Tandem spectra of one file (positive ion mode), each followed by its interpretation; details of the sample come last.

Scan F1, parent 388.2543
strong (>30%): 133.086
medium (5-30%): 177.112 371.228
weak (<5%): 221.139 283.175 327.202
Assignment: C16H34O9, seen as [M+NH4]+; assigned to Octaethylene glycol, OCCOCCOCCOCCOCCOCCOCCOCCO. Class: Organooxygen compounds. tR 150 s.
Peaks:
133.086 C6H13O3+ (*CCOCCOCCO)
177.112 C8H17O4+ (*CCOCCOCCOCCO)
327.202 C14H31O8+ (*OCCOCCOCCOCCOCCOCCOCCO)
371.228 C16H35O9+ (loss of NH3)
Possible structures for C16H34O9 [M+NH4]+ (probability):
Octaethylene glycol, OCCOCCOCCOCCOCCOCCOCCOCCO (92%)
something else (8%)

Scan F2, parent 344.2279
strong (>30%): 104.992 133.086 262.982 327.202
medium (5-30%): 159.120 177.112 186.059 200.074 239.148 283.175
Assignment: C14H30O8, seen as [M+NH4]+; assigned to heptaethylene glycol, OCCOCCOCCOCCOCCOCCOCCO. Class: Organooxygen compounds. tR 155 s.
Peaks:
133.086 C6H13O3+ (*CCOCCOCCO)
177.112 C8H17O4+ (*CCOCCOCCOCCO)
239.148 C10H23O6+ (*OCCOCCOCCOCCOCCO)
283.175 C12H27O7+ (*OCCOCCOCCOCCOCCOCCO)
327.202 C14H31O8+ (loss of NH3)
Possible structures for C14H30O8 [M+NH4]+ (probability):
heptaethylene glycol, OCCOCCOCCOCCOCCOCCOCCO (92%)
something else (8%)

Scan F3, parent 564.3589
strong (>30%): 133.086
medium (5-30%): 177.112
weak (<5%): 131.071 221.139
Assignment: C24H50O13, seen as [M+NH4]+; assigned to dodecaethylene glycol, OCCOCCOCCOCCOCCOCCOCCOCCOCCOCCOCCOCCO. Class: Organooxygen compounds. tR 156 s.
Peaks:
131.071 C6H11O3+
133.086 C6H13O3+ (*CCOCCOCCO)
177.112 C8H17O4+ (*CCOCCOCCOCCO)
Possible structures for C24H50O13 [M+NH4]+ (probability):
dodecaethylene glycol, OCCOCCOCCOCCOCCOCCOCCOCCOCCOCCOCCOCCO (92%)
something else (8%)

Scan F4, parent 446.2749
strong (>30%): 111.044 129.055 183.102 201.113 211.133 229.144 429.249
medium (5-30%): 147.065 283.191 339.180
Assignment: C22H40NO8+; most likely C22H36O8 as [M+NH4]+. No structure assigned. tR 255 s.
Peaks:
111.044 C6H7O2+
129.055 C6H9O3+
147.065 C6H11O4+
183.102 C10H15O3+
201.113 C10H17O4+
211.133 C12H19O3+
229.144 C12H21O4+
283.191 C16H27O4+
429.249 C22H37O8+ (loss of NH3)
Possible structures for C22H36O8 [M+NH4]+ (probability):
O=C1CCCCC(=O)OCCCCOC(=O)CCCCC(=O)OCCCCCCO1 (in silico) (9%)
CC1(C)COC(=O)CCCCC(=O)OCC(C)(C)COC(=O)CCCCC(=O)OC1 (4%)
O=C1CCCCCCC(=O)OCCCCOC(=O)CCCCC(=O)OCCCCO1 (in silico) (3%)
something else (84%)

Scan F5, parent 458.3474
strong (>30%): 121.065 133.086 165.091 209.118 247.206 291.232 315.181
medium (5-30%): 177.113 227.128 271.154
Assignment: C25H48NO6+; most likely C25H44O6 as [M+NH4]+. No structure assigned. Class: Benzene and substituted derivatives. tR 427 s.
Peaks:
121.065 C8H9O+
165.091 C10H13O2+
209.118 C12H17O3+
227.128 C12H19O4+
247.206 C17H27O+
271.154 C14H23O5+
315.181 C16H27O6+
Possible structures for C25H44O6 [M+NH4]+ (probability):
CCCCCCC(C)(C)c1ccc(OCCOCCOCCOCCOCCO)cc1 (43%)
CCCCCCCCCc1ccc(OCCOCCOCCOCCOCCO)cc1 (11%)
CCCCCC(C)(CC)c1ccc(OCCOCCOCCOCCOCCO)cc1 (4%)
CCC(C)CCC(CC)c1ccc(OCCOCCOCCOCCOCCO)cc1 (4%)
something else (38%)

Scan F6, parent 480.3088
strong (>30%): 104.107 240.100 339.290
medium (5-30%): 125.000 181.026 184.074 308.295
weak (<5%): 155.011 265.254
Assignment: The ion is C23H47NO7P+. Class: Glycerophospholipids. tR 495 s.
Peaks:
104.107 C5H14NO+
125.000 C2H6O4P+
181.026 C5H10O5P+
184.074 C5H15NO4P+
240.100 C8H19NO5P+
308.295 C20H38NO+
339.290 C21H39O3+

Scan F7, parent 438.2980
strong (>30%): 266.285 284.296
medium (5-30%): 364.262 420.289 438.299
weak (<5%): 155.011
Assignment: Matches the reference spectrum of LPE O-16:1: C21H44NO6P, ion [M+H]+. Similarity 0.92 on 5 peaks. tR 516 s.
Peaks:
155.011 C3H8O5P+
266.285 C18H36N+
284.296 C18H38NO+
364.262 C18H39NO4P+ (loss of C3H6O2)
420.289 C21H43NO5P+ (loss of H2O)
438.299 C21H45NO6P+ (precursor)

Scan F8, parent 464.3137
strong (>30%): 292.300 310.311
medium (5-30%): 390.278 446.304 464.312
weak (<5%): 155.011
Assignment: [M+H]+ of LPE O-18:2, C23H46NO6P. tR 532 s.
Peaks:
292.300 C20H38N+
310.311 C20H40NO+
390.278 C20H41NO4P+ (loss of C3H6O2)
446.304 C23H45NO5P+ (loss of H2O)
464.312 C23H47NO6P+ (precursor)

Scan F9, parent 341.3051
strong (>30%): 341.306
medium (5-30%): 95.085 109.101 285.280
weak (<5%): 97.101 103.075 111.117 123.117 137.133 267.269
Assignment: The ion is C21H41O3+. Class: Glycerolipids. tR 728 s.
Peaks:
95.085 C7H11+
97.101 C7H13+
103.075 C5H11O2+
109.101 C8H13+
111.117 C8H15+
123.117 C9H15+
137.133 C10H17+
267.269 C18H35O+ (loss of C3H6O2)
285.280 C18H37O2+ (loss of C3H4O)
341.306 C21H41O3+ (precursor)

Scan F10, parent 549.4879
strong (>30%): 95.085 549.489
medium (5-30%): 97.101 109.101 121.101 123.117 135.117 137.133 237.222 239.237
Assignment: C35H65O4+; most likely C35H66O5 as [M+H-H2O]+. No structure assigned. Class: Glycerolipids. tR 917 s.
Peaks:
95.085 C7H11+
97.101 C7H13+
109.101 C8H13+
121.101 C9H13+
123.117 C9H15+
135.117 C10H15+
137.133 C10H17+
237.222 C16H29O+
239.237 C16H31O+
549.489 C35H65O4+ (precursor)

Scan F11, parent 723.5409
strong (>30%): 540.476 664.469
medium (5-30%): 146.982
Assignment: [M+Na]+ of SM 34:2;O2, C39H77N2O6P. tR 1016 s.
Peaks:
146.982 C2H5NaO4P+
664.469 C36H68NNaO6P+ (loss of C3H9N)

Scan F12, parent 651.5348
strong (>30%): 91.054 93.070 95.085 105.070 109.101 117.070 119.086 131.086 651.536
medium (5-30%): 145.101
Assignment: C43H71O4+; most likely C43H72O5 as [M+H-H2O]+. No structure assigned. tR 1039 s.
Peaks:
91.054 C7H7+
93.070 C7H9+
95.085 C7H11+
105.070 C8H9+
109.101 C8H13+
117.070 C9H9+
119.086 C9H11+
131.086 C10H11+
145.101 C11H13+
651.536 C43H71O4+ (precursor)

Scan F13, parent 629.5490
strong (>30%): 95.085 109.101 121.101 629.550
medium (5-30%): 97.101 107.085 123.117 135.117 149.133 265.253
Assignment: Ion formula probably C41H73O4+. tR 1082 s.
Peaks:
95.085 C7H11+
97.101 C7H13+
107.085 C8H11+
109.101 C8H13+
121.101 C9H13+
123.117 C9H15+
135.117 C10H15+
149.133 C11H17+
265.253 C18H33O+
629.550 C41H73O4+ (precursor)

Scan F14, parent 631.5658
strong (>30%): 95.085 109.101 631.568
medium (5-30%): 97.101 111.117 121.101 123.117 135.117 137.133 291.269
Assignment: Ion formula probably C41H75O4+. tR 1175 s.
Peaks:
95.085 C7H11+
97.101 C7H13+
109.101 C8H13+
111.117 C8H15+
121.101 C9H13+
123.117 C9H15+
135.117 C10H15+
137.133 C10H17+
291.269 C20H35O+
631.568 C41H75O4+ (precursor)

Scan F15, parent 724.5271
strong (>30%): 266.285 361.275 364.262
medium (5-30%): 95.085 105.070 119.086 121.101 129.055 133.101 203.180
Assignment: The ion is C41H75NO7P+. Class: Glycerophospholipids. tR 1235 s.
Peaks:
95.085 C7H11+
105.070 C8H9+
119.086 C9H11+
121.101 C9H13+
129.055 C6H9O3+
133.101 C10H13+
203.180 C15H23+
266.285 C18H36N+
361.275 C23H37O3+
364.262 C18H39NO4P+

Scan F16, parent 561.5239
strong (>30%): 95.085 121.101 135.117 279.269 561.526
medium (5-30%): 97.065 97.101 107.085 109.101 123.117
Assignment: Ion formula probably C37H69O3+. tR 1331 s.
Peaks:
95.085 C7H11+
97.065 C6H9O+
97.101 C7H13+
107.085 C8H11+
109.101 C8H13+
121.101 C9H13+
123.117 C9H15+
135.117 C10H15+
279.269 C19H35O+
561.526 C37H69O3+ (precursor)

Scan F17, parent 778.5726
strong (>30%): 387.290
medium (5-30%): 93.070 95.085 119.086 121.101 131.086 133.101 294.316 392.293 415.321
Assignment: The ion is C45H81NO7P+. Class: Glycerophospholipids. tR 1337 s.
Peaks:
93.070 C7H9+
95.085 C7H11+
119.086 C9H11+
121.101 C9H13+
131.086 C10H11+
133.101 C10H13+
294.316 C20H40N+
387.290 C25H39O3+
392.293 C20H43NO4P+
415.321 C27H43O3+

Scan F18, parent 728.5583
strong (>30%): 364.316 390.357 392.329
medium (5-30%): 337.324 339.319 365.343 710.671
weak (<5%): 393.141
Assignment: The ion is C41H79NO7P+. tR 1349 s.
Peaks:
365.343 C24H45O2+
390.357 C22H48NO4+
392.329 C21H47NO3P+

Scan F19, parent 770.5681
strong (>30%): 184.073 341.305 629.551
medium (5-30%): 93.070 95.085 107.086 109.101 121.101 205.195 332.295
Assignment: The ion is C43H81NO8P+. Class: Glycerophospholipids. tR 1351 s.
Peaks:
93.070 C7H9+
95.085 C7H11+
107.086 C8H11+
109.101 C8H13+
121.101 C9H13+
184.073 C5H15NO4P+
205.195 C15H25+
332.295 C22H38NO+
341.305 C21H41O3+
629.551 C41H73O4+

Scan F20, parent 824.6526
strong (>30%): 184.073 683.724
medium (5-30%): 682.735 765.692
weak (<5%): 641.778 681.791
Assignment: Lipid: PC O-40:4 (C48H90NO7P, [M+H]+). Only the total of carbons and double bonds is known. tR 1364 s.
Peaks:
184.073 C5H15NO4P+

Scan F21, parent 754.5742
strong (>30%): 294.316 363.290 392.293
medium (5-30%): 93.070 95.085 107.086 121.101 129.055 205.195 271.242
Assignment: The ion is C43H81NO7P+. tR 1387 s.
Peaks:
93.070 C7H9+
95.085 C7H11+
107.086 C8H11+
121.101 C9H13+
129.055 C6H9O3+
205.195 C15H25+
271.242 C20H31+
294.316 C20H40N+
363.290 C23H39O3+
392.293 C20H43NO4P+

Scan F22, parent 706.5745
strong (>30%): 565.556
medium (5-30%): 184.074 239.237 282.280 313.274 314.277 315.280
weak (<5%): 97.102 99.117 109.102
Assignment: The ion is C39H81NO7P+. Class: Glycerophospholipids. tR 1404 s.
Peaks:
184.074 C5H15NO4P+
239.237 C16H31O+
282.280 C18H36NO+
313.274 C19H37O3+
565.556 C37H73O3+

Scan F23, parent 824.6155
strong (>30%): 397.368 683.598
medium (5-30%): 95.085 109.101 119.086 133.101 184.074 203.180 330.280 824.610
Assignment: The ion is C47H87NO8P+. tR 1429 s.
Peaks:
95.085 C7H11+
109.101 C8H13+
119.086 C9H11+
133.101 C10H13+
184.074 C5H15NO4P+
203.180 C15H23+
330.280 C22H36NO+
397.368 C25H49O3+
683.598 C45H79O4+
824.610 C47H87NO8P+ (precursor)

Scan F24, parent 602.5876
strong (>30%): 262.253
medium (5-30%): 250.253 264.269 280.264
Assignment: The ion is C40H76NO2+. Class: Fatty Acyls. tR 1441 s.
Peaks:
250.253 C17H32N+
262.253 C18H32N+
264.269 C18H34N+
280.264 C18H34NO+

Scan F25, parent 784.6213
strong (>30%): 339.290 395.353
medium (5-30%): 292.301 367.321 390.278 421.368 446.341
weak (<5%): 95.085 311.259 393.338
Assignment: [M+H]+ of PE O-40:3, C45H86NO7P. tR 1452 s.
Peaks:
95.085 C7H11+
292.301 C20H38N+
311.259 C19H35O3+
339.290 C21H39O3+
367.321 C23H43O3+
393.338 C25H45O3+
395.353 C25H47O3+
421.368 C27H49O3+
446.341 C24H49NO4P+

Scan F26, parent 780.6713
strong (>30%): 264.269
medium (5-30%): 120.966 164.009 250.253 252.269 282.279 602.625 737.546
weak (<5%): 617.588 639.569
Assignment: C47H90NO7+; most likely C47H91NO8 as [M+H-H2O]+. No structure assigned. tR 1463 s.
Peaks:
250.253 C17H32N+
252.269 C17H34N+
264.269 C18H34N+
282.279 C18H36NO+
602.625 C41H80NO+
617.588 C41H77O3+

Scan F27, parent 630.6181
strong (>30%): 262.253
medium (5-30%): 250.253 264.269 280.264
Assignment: The ion is C42H80NO2+. Class: Fatty Acyls. tR 1500 s.
Peaks:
250.253 C17H32N+
262.253 C18H32N+
264.269 C18H34N+
280.264 C18H34NO+

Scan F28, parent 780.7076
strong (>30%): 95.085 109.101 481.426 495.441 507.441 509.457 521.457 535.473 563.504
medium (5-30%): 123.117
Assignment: [M+NH4]+ of TG 45:1, C48H90O6 (rule-based lipid annotation). tR 1630 s.
Peaks:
95.085 C7H11+
109.101 C8H13+
123.117 C9H15+
481.426 C30H57O4+
495.441 C31H59O4+
507.441 C32H59O4+
509.457 C32H61O4+
521.457 C33H61O4+
535.473 C34H63O4+
563.504 C36H67O4+

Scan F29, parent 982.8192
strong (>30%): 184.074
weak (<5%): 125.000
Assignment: [M+H]+ of PC 50:2, C58H112NO8P. tR 1634 s.
Peaks:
184.074 C5H15NO4P+

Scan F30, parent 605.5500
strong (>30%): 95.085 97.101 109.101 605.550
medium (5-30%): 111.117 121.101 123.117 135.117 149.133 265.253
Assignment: The ion is C39H73O4+. Class: Glycerolipids. tR 1743 s.
Peaks:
95.085 C7H11+
97.101 C7H13+
109.101 C8H13+
111.117 C8H15+
121.101 C9H13+
123.117 C9H15+
135.117 C10H15+
149.133 C11H17+
265.253 C18H33O+
605.550 C39H73O4+ (precursor)

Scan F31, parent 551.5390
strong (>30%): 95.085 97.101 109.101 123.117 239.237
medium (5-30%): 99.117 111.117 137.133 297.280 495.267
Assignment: Ion C36H71O3+; neutral C36H70O3, RDBE 2; structure open. tR 1796 s.
Peaks:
95.085 C7H11+
97.101 C7H13+
99.117 C7H15+
109.101 C8H13+
111.117 C8H15+
123.117 C9H15+
137.133 C10H17+
239.237 C16H31O+
297.280 C19H37O2+

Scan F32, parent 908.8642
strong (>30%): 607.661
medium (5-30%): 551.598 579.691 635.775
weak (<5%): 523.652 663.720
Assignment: The ion is C57H114NO6+. Class: Glycerolipids. tR 1843 s.

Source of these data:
Source: Homo sapiens
MS platform: LTQ Orbitrap Velos
This injection: material: cultured cells (lipid extract); method: positive ion mode lipidomics, LC-MS/MS; strain: HEK293T cell line; genotype: empty vector control
Data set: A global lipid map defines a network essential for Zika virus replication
Tags: lipidomics, Zika virus
